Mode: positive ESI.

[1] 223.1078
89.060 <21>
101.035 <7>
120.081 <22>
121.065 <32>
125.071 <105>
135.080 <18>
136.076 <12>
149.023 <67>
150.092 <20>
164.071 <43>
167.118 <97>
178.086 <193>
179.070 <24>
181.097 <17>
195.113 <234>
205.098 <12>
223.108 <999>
Composition C11H15N2O3+; not identified further. Estimated probability 0.99. Retention time: 1.6 min.

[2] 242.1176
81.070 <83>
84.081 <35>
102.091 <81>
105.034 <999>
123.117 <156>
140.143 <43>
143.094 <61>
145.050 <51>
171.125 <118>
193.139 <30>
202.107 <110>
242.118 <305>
Main product ions: 105.034 C7H5O+, 81.070 C6H9+. Composition C15H16NO2+; not identified further. Likely class: Benzene and substituted derivatives. Estimated probability 0.99. Retention time: 2.0 min.

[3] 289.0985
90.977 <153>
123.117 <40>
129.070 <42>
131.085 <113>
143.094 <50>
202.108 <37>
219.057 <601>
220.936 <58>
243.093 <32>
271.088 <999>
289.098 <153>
Fragment formulas: 131.085 C10H11+, 129.070 C10H9+. Ion C16H18O3P+, likely [M+H]+ of C16H17O3P; structure open. Likely class: Benzene and substituted derivatives. Estimated probability 0.90. Retention time: 3.0 min.
Chance of each structure for C16H17O3P [M+H]+: 3-diphenylphosphoryl-2-methylpropanoic acid, CC(CP(=O)(c1ccccc1)c1ccccc1)C(=O)O, p=17% | 2-diphenylphosphorylbutanoic acid, CCC(C(=O)O)P(=O)(c1ccccc1)c1ccccc1, p=12% | 2-diphenylphosphoryl-1-[(2S)-oxiran-2-yl]ethanol, O=P(CC(O)C1CO1)(c1ccccc1)c1ccccc1, p=8% | 4-diphenylphosphorylbut-3-ene-1,2-diol, O=P(C=CC(O)CO)(c1ccccc1)c1ccccc1, p=7% | not listed, p=56%

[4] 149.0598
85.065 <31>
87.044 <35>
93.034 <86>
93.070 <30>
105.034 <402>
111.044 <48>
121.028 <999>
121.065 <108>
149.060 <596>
Composition C9H9O2+; not identified further. Estimated probability 1.00. Retention time: 2.7 min.

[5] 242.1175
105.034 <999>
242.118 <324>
Composition C15H16NO2+; not identified further. Estimated probability 0.98. Retention time: 2.6 min.

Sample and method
Species: Homo sapiens
Instrument: Q Exactive
Study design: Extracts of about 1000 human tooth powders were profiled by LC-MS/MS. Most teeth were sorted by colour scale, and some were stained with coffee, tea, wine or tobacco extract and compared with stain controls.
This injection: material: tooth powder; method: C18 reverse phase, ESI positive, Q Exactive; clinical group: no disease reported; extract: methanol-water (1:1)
Data set: phase2 1000 teeth
Accession: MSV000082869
